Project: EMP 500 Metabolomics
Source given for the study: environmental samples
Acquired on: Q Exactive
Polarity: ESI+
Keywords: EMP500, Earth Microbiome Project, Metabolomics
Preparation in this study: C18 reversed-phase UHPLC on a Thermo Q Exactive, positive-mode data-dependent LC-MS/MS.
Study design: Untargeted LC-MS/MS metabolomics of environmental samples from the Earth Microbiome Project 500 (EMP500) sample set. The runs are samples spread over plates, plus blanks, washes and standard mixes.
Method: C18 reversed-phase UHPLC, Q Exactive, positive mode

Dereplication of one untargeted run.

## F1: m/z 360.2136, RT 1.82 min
55.0547;3
62.0605;15 "C2H8NO+"
70.0655;44 "C4H8N+"
72.0811;83 "C4H10N+"
81.0701;10 "C6H9+"
84.0444;4 "C4H6NO+"
84.0809;11 "C5H10N+"
86.0966;32 "C5H12N+"
99.0442;7 "C5H7O2+"
102.0551;2
102.0915;100 "C5H12NO+"
103.0947;3
106.0863;11 "C4H12NO2+"
115.0394;7 "C5H7O3+"
116.0707;4 "C5H10NO2+"
120.0807;5 "C8H10N+"
123.1170;35 "C9H15+"
127.0872;2
128.1071;4 "C7H14NO+"
129.1021;4
132.1021;8 "C6H14NO2+"
143.1181;4 "C7H15N2O+"
146.1177;95 "C7H16NO2+"
159.0654;40 "C7H11O4+"
171.1133;3
172.1333;4
189.1237;4
201.1238;11 "C9H17N2O3+ (loss of C7H13NO3)"
213.1243;2
217.1347;5 "C13H17N2O+ (loss of C3H13NO5)"
220.1181;3
229.1185;18 "C10H17N2O4+ (loss of C6H13NO2)"
231.1705;10 "C11H23N2O3+ (loss of C5H7NO3)"
243.1341;4
260.1491;10 "C12H22NO5+ (loss of C4H8N2O)"
263.1387;17 "C14H19N2O3+ (loss of C2H11NO3)"
ID: Likely formula C16H29N3O6 ([M+H]+, ion C16H30N3O6+). Estimated probability 0.93.

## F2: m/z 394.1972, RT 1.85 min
53.0147;4
55.0548;4
70.0654;41 "C4H8N+"
72.0811;100 "C4H10N+"
74.0605;6 "C3H8NO+"
77.9695;4
80.9481;5
84.0445;21 "C4H6NO+"
84.0809;18 "C5H10N+"
86.0966;88 "C5H12N+"
87.0998;4
102.0550;8 "C4H8NO2+"
110.0713;5 "C5H8N3+"
116.0708;17 "C5H10NO2+"
120.0810;63 "C8H10N+"
129.1027;10 "C6H13N2O+"
136.0756;5 "C8H10NO+"
166.0865;46 "C9H12NO2+"
182.0462;4
183.1131;23 "C9H15N2O2+"
185.1651;31 "C10H21N2O+"
201.1241;46 "C9H17N2O3+ (loss of C10H11NO3)"
202.1255;5
211.1081;6 "C10H15N2O3+ (loss of C9H13NO3)"
213.1595;8 "C11H21N2O2+ (loss of C8H7NO4)"
225.1900;5
304.0697;5
309.0639;4
334.0811;5
ID: Likely formula C19H27N3O6 ([M+H]+, ion C19H28N3O6+). Estimated probability 0.99.
Chance of each structure for C19H27N3O6 [M+H]+: Val-Glu-Phe, CC(C)C(N)C(=O)NC(CCC(=O)O)C(=O)NC(Cc1ccccc1)C(=O)O (0.47); Glu-Val-Phe, CC(C)C(NC(=O)C(N)CCC(=O)O)C(=O)NC(Cc1ccccc1)C(=O)O (0.18); none of these (0.35)

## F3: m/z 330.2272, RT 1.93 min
67.0546;1
70.0655;3
72.0811;3
76.0759;11 "C3H10NO+"
81.0701;8 "C6H9+"
84.0809;6 "C5H10N+"
86.0965;6 "C5H12N+"
95.0858;1
102.0915;11 "C5H12NO+"
115.0391;6 "C5H7O3+"
116.0706;2
116.1071;100 "C6H14NO+"
117.1102;3
120.0808;2
121.0649;1
123.1169;28 "C9H15+"
124.1204;1
129.1023;2
133.0496;2
142.1228;4
163.0754;1
198.1858;2
330.2275;50 "C17H32NO5+ precursor"
ID: Likely formula C17H31NO5 ([M+H]+, ion C17H32NO5+). Likely class: Fatty Acyls. Estimated probability 0.96.
Chance of each structure for C17H31NO5 [M+H]+: COCCN1C(C)(C)CC(OC(=O)CCCC(=O)O)CC1(C)C (in silico) (0.09); COCCN1C(C)(C)CC(OC(=O)CCC(=O)OC)CC1(C)C (in silico) (0.06); none of these (0.85)

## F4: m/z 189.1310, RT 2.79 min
55.0548;5 "C4H7+ (loss of C6H14OS)"
57.0704;10 "C4H9+ (loss of C6H12OS)"
62.9903;2 "CH3OS+ (loss of C9H18)"
69.0703;11 "C5H9+ (loss of C5H12OS)"
71.0859;4 "C5H11+ (loss of C5H10OS)"
73.0111;3 "C3H5S+ (loss of C7H16O)"
73.0286;1
77.0058;13 "C2H5OS+ (loss of C8H16)"
81.0702;4 "C6H9+ (loss of C4H12OS)"
83.0857;31 "C6H11+ (loss of C4H10OS)"
84.0889;1
87.0268;1
91.0213;15 "C3H7OS+ (loss of C7H14)"
95.0856;2 "C7H11+ (loss of C3H10OS)"
97.1013;5 "C7H13+ (loss of C3H8OS)"
101.0421;1
105.0371;3 "C4H9OS+ (loss of C6H12)"
119.0525;1
137.1329;1
138.1356;1
166.9428;1
189.1308;100 "C10H21OS+ precursor"
ID: Likely formula C10H20OS ([M+H]+, ion C10H21OS+). Estimated probability 0.90.

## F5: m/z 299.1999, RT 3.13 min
55.0548;9 "C4H7+"
58.0657;8
67.0547;12 "C5H7+"
72.0447;24
81.0699;46 "C6H9+"
89.0593;9
93.0702;10 "C7H9+"
95.0857;23 "C7H11+"
97.0651;14 "C6H9O+"
105.0698;14 "C8H9+ (loss of C12H18O2)"
107.0856;26 "C8H11+ (loss of C12H16O2)"
109.1012;11 "C8H13+ (loss of C12H14O2)"
117.0701;14 "C9H9+ (loss of C11H18O2)"
119.0854;9 "C9H11+ (loss of C11H16O2)"
121.1014;14 "C9H13+ (loss of C11H14O2)"
123.0808;12 "C8H11O+ (loss of C12H16O)"
123.1170;100 "C9H15+ (loss of C11H12O2)"
129.0695;9 "C10H9+ (loss of C10H18O2)"
131.0858;23 "C10H11+ (loss of C10H16O2)"
133.1014;25 "C10H13+ (loss of C10H14O2)"
143.0860;10 "C11H11+ (loss of C9H16O2)"
145.1012;15 "C11H13+ (loss of C9H14O2)"
155.0854;8 "C12H11+ (loss of C8H16O2)"
157.1015;9 "C12H13+ (loss of C8H14O2)"
159.1163;9 "C12H15+ (loss of C8H12O2)"
168.1384;66
169.1010;10 "C13H13+ (loss of C7H14O2)"
171.1169;11 "C13H15+ (loss of C7H12O2)"
183.1171;8 "C14H15+ (loss of C6H12O2)"
185.1328;11 "C14H17+ (loss of C6H10O2)"
187.1117;8 "C13H15O+ (loss of C7H12O)"
211.1112;8 "C15H15O+ (loss of C5H12O)"
215.1431;8 "C15H19O+ (loss of C5H8O)"
229.1234;9 "C15H17O2+ (loss of C5H10)"
281.1896;13 "C20H25O+ (loss of H2O)"
299.2004;72 "C20H27O2+ precursor"
ID: Ion formula C20H27O2+; adduct and structure open. Estimated probability 1.00.

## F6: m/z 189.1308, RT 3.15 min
55.0547;12 "C4H7+ (loss of C6H14OS)"
57.0704;6 "C4H9+ (loss of C6H12OS)"
58.9955;2 "C2H3S+ (loss of C8H18O)"
62.9902;4 "CH3OS+ (loss of C9H18)"
67.0546;2 "C5H7+ (loss of C5H14OS)"
69.0702;16 "C5H9+ (loss of C5H12OS)"
71.0859;4 "C5H11+ (loss of C5H10OS)"
73.0287;1
77.0058;33 "C2H5OS+ (loss of C8H16)"
81.0702;5 "C6H9+ (loss of C4H12OS)"
83.0857;33 "C6H11+ (loss of C4H10OS)"
84.0889;1
85.1013;1
87.0263;3 "C4H7S+ (loss of C6H14O)"
88.9525;1
91.0212;3 "C3H7OS+ (loss of C7H14)"
95.0855;5 "C7H11+ (loss of C3H10OS)"
97.1013;14 "C7H13+ (loss of C3H8OS)"
101.0421;2 "C5H9S+ (loss of C5H12O)"
107.0604;1
115.0578;5 "C6H11S+ (loss of C4H10O)"
118.0860;1
119.0524;1
119.0859;1
133.0679;2 "C6H13OS+ (loss of C4H8)"
133.1018;1
147.0826;1
148.0872;1
166.9440;1
189.1307;100 "C10H21OS+ precursor"
ID: Likely formula C10H20OS ([M+H]+, ion C10H21OS+). Estimated probability 0.90.

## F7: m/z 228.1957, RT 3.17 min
55.0548;24 "C4H7+ (loss of C9H19NO2)"
57.0703;3
67.0546;30 "C5H7+ (loss of C8H19NO2)"
69.0703;20 "C5H9+ (loss of C8H17NO2)"
71.0494;11 "C4H7O+ (loss of C9H19NO)"
81.0701;44 "C6H9+ (loss of C7H17NO2)"
83.0857;37 "C6H11+ (loss of C7H15NO2)"
85.0649;7 "C5H9O+ (loss of C8H17NO)"
91.0546;4
93.0701;18 "C7H9+ (loss of C6H17NO2)"
95.0856;100 "C7H11+ (loss of C6H15NO2)"
97.0649;10 "C6H9O+ (loss of C7H17NO)"
97.1013;27 "C7H13+ (loss of C6H13NO2)"
99.0442;3
105.0699;7 "C8H9+ (loss of C5H17NO2)"
107.0857;12 "C8H11+ (loss of C5H15NO2)"
109.1012;63 "C8H13+ (loss of C5H13NO2)"
111.0807;13 "C7H11O+ (loss of C6H15NO)"
119.0855;16 "C9H11+ (loss of C4H15NO2)"
121.1011;11 "C9H13+ (loss of C4H13NO2)"
123.0807;11 "C8H11O+ (loss of C5H15NO)"
123.1170;8 "C9H15+ (loss of C4H11NO2)"
125.0960;7 "C8H13O+ (loss of C5H13NO)"
133.1013;22 "C10H13+ (loss of C3H13NO2)"
135.1172;4
137.0958;4
147.1169;11 "C11H15+ (loss of C2H11NO2)"
149.0962;7
149.1330;10 "C11H17+ (loss of C2H9NO2)"
151.1484;13 "C11H19+ (loss of C2H7NO2)"
163.9404;11
175.1482;59 "C13H19+ (loss of 2 H2O + NH3)"
181.9503;4
193.1584;27 "C13H21O+ (loss of H2O + NH3)"
211.1698;7 "C13H23O2+ (loss of NH3)"
228.1963;11 "C13H26NO2+ precursor"
ID: Ion formula C13H26NO2+; adduct and structure open. Likely class: Fatty Acyls. Estimated probability 1.00.

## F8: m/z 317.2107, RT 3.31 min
67.0547;33 "C5H7+"
69.0703;38 "C5H9+"
79.0544;16 "C6H7+"
81.0701;42 "C6H9+"
91.0544;36 "C7H7+"
93.0700;44 "C7H9+"
95.0494;100 "C6H7O+"
95.0856;33 "C7H11+"
97.0649;31 "C6H9O+"
102.0915;14
105.0700;43 "C8H9+"
107.0491;13 "C7H7O+"
107.0857;37 "C8H11+"
109.1014;15 "C8H13+"
117.0699;29 "C9H9+"
119.0855;29 "C9H11+ (loss of C11H18O3)"
121.1011;63 "C9H13+ (loss of C11H16O3)"
123.1171;17 "C9H15+ (loss of C11H14O3)"
129.0700;17 "C10H9+ (loss of C10H20O3)"
131.0851;50 "C10H11+ (loss of C10H18O3)"
133.1014;38 "C10H13+ (loss of C10H16O3)"
135.0808;18 "C9H11O+ (loss of C11H18O2)"
143.0853;30 "C11H11+ (loss of C9H18O3)"
145.1013;39 "C11H13+ (loss of C9H16O3)"
149.0958;28 "C10H13O+ (loss of C10H16O2)"
159.0807;47 "C11H11O+ (loss of C9H18O2)"
159.1168;15 "C12H15+ (loss of C8H14O3)"
161.0964;15 "C11H13O+ (loss of C9H16O2)"
167.1065;63 "C10H15O2+ (loss of C10H14O)"
187.1111;16 "C13H15O+ (loss of C7H14O2)"
187.1480;38 "C14H19+ (loss of C6H10O3)"
215.1439;13 "C15H19O+ (loss of C5H10O2)"
228.1957;16
281.1892;40 "C20H25O+ (loss of 2 H2O)"
299.1987;68
317.2112;59 "C20H29O3+ precursor"
ID: Ion formula C20H29O3+; adduct and structure open. Estimated probability 1.00.

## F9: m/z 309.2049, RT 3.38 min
57.0340;5 "C3H5O+"
67.0546;20 "C5H7+"
69.0702;29 "C5H9+"
79.0544;15 "C6H7+"
80.9481;22
81.0338;34 "C5H5O+"
81.0701;33 "C6H9+"
83.0493;6 "C5H7O+"
83.0856;4 "C6H11+"
91.0544;10 "C7H7+"
93.0700;20 "C7H9+"
95.0492;39 "C6H7O+"
95.0856;14 "C7H11+"
97.1013;11 "C7H13+"
99.0441;10 "C5H7O2+"
99.0803;4 "C6H11O+"
105.0699;13 "C8H9+"
107.0855;14 "C8H11+"
109.0652;14 "C7H9O+"
109.1013;16 "C8H13+"
117.0701;5 "C9H9+ (loss of C9H20O4)"
119.0857;16 "C9H11+ (loss of C9H18O4)"
123.0805;11 "C8H11O+ (loss of C10H18O3)"
123.1169;14 "C9H15+ (loss of C9H14O4)"
125.0963;4 "C8H13O+ (loss of C10H16O3)"
131.0857;4 "C10H11+ (loss of C8H18O4)"
133.1016;13 "C10H13+ (loss of C8H16O4)"
135.0806;6 "C9H11O+ (loss of C9H18O3)"
143.0708;4
145.1012;12 "C11H13+ (loss of C7H16O4)"
147.0805;10 "C10H11O+ (loss of C8H18O3)"
151.1118;68 "C10H15O+ (loss of C8H14O3)"
193.1218;5 "C12H17O2+ (loss of C6H12O2)"
273.1847;15
291.1955;35 "C18H27O3+ (loss of H2O)"
309.2037;100 "C18H29O4+ precursor"
ID: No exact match. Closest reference: FA 18:3;O2 ([M+H-H2O]+ 293.2111), shifted by +15.9949 (+O). That gives C18H29O4+. Suggests an extra oxygen (hydroxylated or oxidized form). Treat the relationship as a lead only.

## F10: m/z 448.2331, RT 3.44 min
69.0338;3
81.0337;2
83.0494;1
105.0699;3
107.0857;1
111.0440;3
119.0494;16 "C8H7O+"
119.0857;3
123.0809;2
129.0547;3
133.0650;100 "C9H9O+"
134.0683;17
135.0804;2
151.0758;2
265.1063;2
279.1230;3
280.1262;1
283.1176;4
ID: Likely formula C24H30O7 ([M+NH4]+, ion C24H34NO7+). Estimated probability 0.96.

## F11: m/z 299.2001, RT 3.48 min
67.0548;20 "C5H7+"
69.0704;16 "C5H9+"
79.0547;16 "C6H7+"
81.0703;25 "C6H9+"
91.0543;33 "C7H7+"
93.0700;33 "C7H9+"
95.0857;39 "C7H11+"
105.0700;24 "C8H9+ (loss of C12H18O2)"
107.0859;19 "C8H11+ (loss of C12H16O2)"
109.1016;8 "C8H13+ (loss of C12H14O2)"
117.0702;27 "C9H9+ (loss of C11H18O2)"
119.0859;23 "C9H11+ (loss of C11H16O2)"
121.1012;20 "C9H13+ (loss of C11H14O2)"
123.0808;7 "C8H11O+ (loss of C12H16O)"
123.1170;16 "C9H15+ (loss of C11H12O2)"
129.0701;27 "C10H9+ (loss of C10H18O2)"
131.0858;18 "C10H11+ (loss of C10H16O2)"
133.0652;13 "C9H9O+ (loss of C11H18O)"
133.1017;18 "C10H13+ (loss of C10H14O2)"
135.0810;7 "C9H11O+ (loss of C11H16O)"
143.0859;22 "C11H11+ (loss of C9H16O2)"
145.1014;21 "C11H13+ (loss of C9H14O2)"
155.0856;8 "C12H11+ (loss of C8H16O2)"
157.1012;28 "C12H13+ (loss of C8H14O2)"
159.1176;16 "C12H15+ (loss of C8H12O2)"
169.1019;21 "C13H13+ (loss of C7H14O2)"
171.1172;33 "C13H15+ (loss of C7H12O2)"
183.1170;18 "C14H15+ (loss of C6H12O2)"
185.1328;25 "C14H17+ (loss of C6H10O2)"
197.1328;7 "C15H17+ (loss of C5H10O2)"
225.1290;7
239.1802;8 "C18H23+ (loss of C2H4O2)"
253.1960;7 "C19H25+ (loss of CH2O2)"
263.1807;15 "C20H23+ (loss of 2 H2O)"
281.1901;30 "C20H25O+ (loss of H2O)"
299.2006;100 "C20H27O2+ precursor"
ID: Ion formula C20H27O2+; adduct and structure open. Estimated probability 1.00.

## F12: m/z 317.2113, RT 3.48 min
55.0549;6 "C4H7+"
57.0706;8 "C4H9+"
67.0549;6 "C5H7+"
69.0703;17 "C5H9+"
71.0496;19 "C4H7O+"
81.0701;11 "C6H9+"
82.0415;8
83.0494;51 "C5H7O+"
86.0604;5
87.0441;11 "C4H7O2+"
91.0546;8 "C7H7+"
93.0700;11 "C7H9+"
95.0857;13 "C7H11+"
97.0651;6 "C6H9O+"
99.0442;100 "C5H7O2+"
101.0237;6 "C4H5O3+"
105.0704;7 "C8H9+"
107.0859;6 "C8H11+"
109.1017;6 "C8H13+"
115.0391;76 "C5H7O3+"
117.0702;9 "C9H9+"
119.0861;7 "C9H11+ (loss of C11H18O3)"
121.1012;8 "C9H13+ (loss of C11H16O3)"
129.0698;9 "C10H9+ (loss of C10H20O3)"
131.0857;14 "C10H11+ (loss of C10H18O3)"
133.0497;11
137.0968;7 "C9H13O+ (loss of C11H16O2)"
139.1123;6 "C9H15O+ (loss of C11H14O2)"
145.1013;9 "C11H13+ (loss of C9H16O3)"
147.1174;5 "C11H15+ (loss of C9H14O3)"
185.1333;6 "C14H17+ (loss of C6H12O3)"
187.1485;15 "C14H19+ (loss of C6H10O3)"
205.0270;7
254.2114;23
299.2004;11 "C20H27O2+ (loss of H2O)"
317.2106;9 "C20H29O3+ precursor"
ID: Ion formula C20H29O3+; adduct and structure open. Estimated probability 1.00.

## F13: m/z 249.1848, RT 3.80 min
55.0550;20 "C4H7+ (loss of C12H18O2)"
67.0549;26 "C5H7+ (loss of C11H18O2)"
69.0705;25 "C5H9+ (loss of C11H16O2)"
79.0545;46 "C6H7+ (loss of C10H18O2)"
80.9481;41
81.0702;36 "C6H9+ (loss of C10H16O2)"
83.0858;9 "C6H11+ (loss of C10H14O2)"
91.0543;35 "C7H7+ (loss of C9H18O2)"
93.0700;92 "C7H9+ (loss of C9H16O2)"
95.0856;48 "C7H11+ (loss of C9H14O2)"
105.0702;47 "C8H9+ (loss of C8H16O2)"
107.0858;68 "C8H11+ (loss of C8H14O2)"
109.1014;37 "C8H13+ (loss of C8H12O2)"
117.0706;20 "C9H9+ (loss of C7H16O2)"
119.0855;56 "C9H11+ (loss of C7H14O2)"
121.1011;39 "C9H13+ (loss of C7H12O2)"
123.1173;19 "C9H15+ (loss of C7H10O2)"
124.0875;11
131.0857;16 "C10H11+ (loss of C6H14O2)"
133.1016;62 "C10H13+ (loss of C6H12O2)"
135.1166;55 "C10H15+ (loss of C6H10O2)"
145.1018;9 "C11H13+ (loss of C5H12O2)"
147.0805;11 "C10H11O+ (loss of C6H14O)"
147.1172;68 "C11H15+ (loss of C5H10O2)"
149.0972;9 "C10H13O+ (loss of C6H12O)"
149.1332;22 "C11H17+ (loss of C5H8O2)"
161.0964;10 "C11H13O+ (loss of C5H12O)"
162.0431;67
171.1174;9 "C13H15+ (loss of C3H10O2)"
175.1128;22 "C12H15O+ (loss of C4H10O)"
187.1488;10 "C14H19+ (loss of C2H6O2)"
189.1648;25 "C14H21+ (loss of C2H4O2)"
193.1229;20 "C12H17O2+ (loss of C4H8)"
213.1653;22 "C16H21+ (loss of 2 H2O)"
231.1754;23 "C16H23O+ (loss of H2O)"
249.1856;100 "C16H25O2+ precursor"
ID: Ion formula C16H25O2+; adduct and structure open. Estimated probability 1.00.

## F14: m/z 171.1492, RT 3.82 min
55.0548;11 "C4H7+ (loss of C5H12N2O)"
72.0447;56 "C3H6NO+ (loss of C6H13N)"
72.0811;5 "C4H10N+ (loss of C5H9NO)"
81.0699;3
83.0856;18 "C6H11+ (loss of C3H8N2O)"
88.9078;3
88.9528;35
89.0711;81 "C3H9N2O+ (loss of C6H10)"
89.9401;3
90.0742;2
97.0644;2
100.1122;69 "C6H14N+ (loss of C3H5NO)"
106.9631;9
107.0854;2
107.9508;8
109.1014;2
111.0804;3
111.0922;3
112.0759;3
113.1072;4 "C6H13N2+ (loss of C3H6O)"
120.0236;2
124.9738;3
125.0959;3
125.9612;8
129.0699;3
130.0613;25
130.9667;17
140.0367;2
142.1467;34
143.0859;2
147.9452;3
148.9772;36
171.1495;100 "C9H19N2O+ precursor"
ID: Likely formula C9H18N2O ([M+H]+, ion C9H19N2O+). Estimated probability 0.90.
Chance of each structure for C9H18N2O [M+H]+: 3-Cyclohexyl-1,1-dimethylurea, CN(C)C(=O)NC1CCCCC1 (0.33); 1-Cyclohexyl-3-ethylurea, CCNC(=O)NC1CCCCC1 (0.04); none of these (0.63)

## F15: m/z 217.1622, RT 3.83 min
55.0548;9 "C4H7+ (loss of C8H18OS)"
57.0704;6 "C4H9+ (loss of C8H16OS)"
58.9955;1
62.9903;4 "CH3OS+ (loss of C11H22)"
67.0546;3 "C5H7+ (loss of C7H18OS)"
69.0703;25 "C5H9+ (loss of C7H16OS)"
71.0859;3 "C5H11+ (loss of C7H14OS)"
77.0058;28 "C2H5OS+ (loss of C10H20)"
80.9480;1
81.0702;3 "C6H9+ (loss of C6H16OS)"
83.0857;14 "C6H11+ (loss of C6H14OS)"
85.1014;4 "C6H13+ (loss of C6H12OS)"
87.0264;3 "C4H7S+ (loss of C8H18O)"
91.0211;2 "C3H7OS+ (loss of C9H18)"
95.0492;1
95.0855;3 "C7H11+ (loss of C5H14OS)"
97.1013;16 "C7H13+ (loss of C5H12OS)"
101.0419;2 "C5H9S+ (loss of C7H16O)"
109.1014;2 "C8H13+ (loss of C4H12OS)"
111.0441;1
111.1170;7 "C8H15+ (loss of C4H10OS)"
115.0578;1
129.0705;1
134.8866;1
143.0888;2 "C8H15S+ (loss of C4H10O)"
147.0817;1
153.9374;1
155.0708;1
157.1017;1
159.0084;1
161.0978;2
173.0818;1
175.1139;1
177.0174;1
189.0911;1
217.1624;100 "C12H25OS+ precursor"
ID: Likely formula C12H24OS ([M+H]+, ion C12H25OS+). Estimated probability 0.93.
Chance of each structure for C12H24OS [M+H]+: CCCCCCCCCCCC=S=O (in silico) (0.10); none of these (0.90)

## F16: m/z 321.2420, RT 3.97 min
55.0549;3 "C4H7+"
57.0705;3 "C4H9+"
67.0547;5 "C5H7+"
69.0704;8 "C5H9+"
71.0496;3 "C4H7O+"
71.0859;5 "C5H11+"
81.0702;13 "C6H9+"
83.0859;4 "C6H11+"
93.0700;12 "C7H9+"
95.0856;13 "C7H11+"
99.0806;3 "C6H11O+"
105.0701;4 "C8H9+"
107.0855;9 "C8H11+"
109.1012;5 "C8H13+"
113.0962;3 "C7H13O+"
117.0700;8 "C9H9+"
119.0854;8 "C9H11+"
121.1013;5 "C9H13+"
123.0805;11 "C8H11O+ (loss of C12H22O2)"
123.1174;3 "C9H15+ (loss of C11H18O3)"
133.1016;4 "C10H13+ (loss of C10H20O3)"
145.1013;5 "C11H13+ (loss of C9H20O3)"
147.1167;4 "C11H15+ (loss of C9H18O3)"
149.1339;3
151.1119;61 "C10H15O+ (loss of C10H18O2)"
159.1169;3
171.1171;3 "C13H15+ (loss of C7H18O3)"
173.1323;3
175.1483;3 "C13H19+ (loss of C7H14O3)"
179.1436;12 "C12H19O+ (loss of C8H14O2)"
193.0977;8
247.1700;3
265.1787;4 "C16H25O3+ (loss of C4H8)"
279.1765;3
303.2319;12 "C20H31O2+ (loss of H2O)"
321.2426;100 "C20H33O3+ precursor"
ID: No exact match. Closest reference: FA 18:4 ([M+H]+ 277.2162), shifted by +44.0262 (+C2H4O). That gives C20H32O3 ([M+H]+). The link is tentative.

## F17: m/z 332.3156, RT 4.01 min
55.0548;1 "C4H7+"
56.0500;5 "C3H6N+"
57.0704;18 "C4H9+"
58.0656;7 "C3H8N+"
60.0448;1
67.0547;1
69.0701;2 "C5H9+"
71.0859;18 "C5H11+"
74.0604;11 "C3H8NO+"
79.0544;1
81.0698;3 "C6H9+"
85.0648;1
85.1014;11 "C6H13+"
86.0602;2 "C4H8NO+"
88.0759;18 "C4H10NO+"
91.0543;4 "C7H7+"
93.0700;1
95.0856;2 "C7H11+"
101.0709;1
105.0329;1
105.0696;2 "C8H9+"
107.0856;1 "C8H11+"
118.0862;4 "C5H12NO2+"
119.0857;1
122.0813;24 "C4H12NO3+"
123.1171;1 "C9H15+"
145.1004;1
147.1167;1
149.0600;10
151.1119;1
240.2684;2 "C16H34N+ (loss of C3H8O3)"
284.2945;7 "C18H38NO+ (loss of CH4O2)"
291.1746;3
292.1783;1
315.1931;1
332.3157;100 "C19H42NO3+ precursor"
ID: Ion formula C19H42NO3+; adduct and structure open. Estimated probability 0.95.
Chance of each structure for C19H42NO3 [M]+: CCCCCCCCCCCCCCC[N+](O)(CCO)CCO (in silico) (0.15); none of these (0.85)

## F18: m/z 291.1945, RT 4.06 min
57.0340;100 "C3H5O+"
67.0546;25 "C5H7+"
69.0703;19 "C5H9+"
79.0546;25 "C6H7+"
80.9480;16
81.0699;29 "C6H9+"
85.0650;20 "C5H9O+"
91.0543;72 "C7H7+"
93.0699;30 "C7H9+ (loss of C11H18O3)"
95.0856;21 "C7H11+ (loss of C11H16O3)"
105.0704;24 "C8H9+ (loss of C10H18O3)"
107.0855;17 "C8H11+ (loss of C10H16O3)"
109.0649;71 "C7H9O+ (loss of C11H18O2)"
111.0806;17 "C7H11O+ (loss of C11H16O2)"
117.0700;48 "C9H9+ (loss of C9H18O3)"
119.0857;61 "C9H11+ (loss of C9H16O3)"
121.1015;19 "C9H13+ (loss of C9H14O3)"
129.0700;40 "C10H9+ (loss of C8H18O3)"
131.0858;37 "C10H11+ (loss of C8H16O3)"
133.1015;23 "C10H13+ (loss of C8H14O3)"
135.0805;43 "C9H11O+ (loss of C9H16O2)"
137.0962;29 "C9H13O+ (loss of C9H14O2)"
141.0699;16 "C11H9+ (loss of C7H18O3)"
143.0856;17 "C11H11+ (loss of C7H16O3)"
145.1007;22 "C11H13+ (loss of C7H14O3)"
157.1015;50 "C12H13+ (loss of C6H14O3)"
159.1174;21 "C12H15+ (loss of C6H12O3)"
171.1165;22 "C13H15+ (loss of C5H12O3)"
175.1116;46 "C12H15O+ (loss of C6H12O2)"
183.1174;35
189.1275;16 "C13H17O+ (loss of C5H10O2)"
191.1443;25 "C13H19O+ (loss of C5H8O2)"
199.1485;16 "C15H19+ (loss of C3H8O3)"
201.1267;25 "C14H17O+ (loss of C4H10O2)"
217.1592;15 "C15H21O+ (loss of C3H6O2)"
219.1381;21 "C14H19O2+ (loss of C4H8O)"
ID: Ion formula C18H27O3+; adduct and structure open. Estimated probability 0.99.
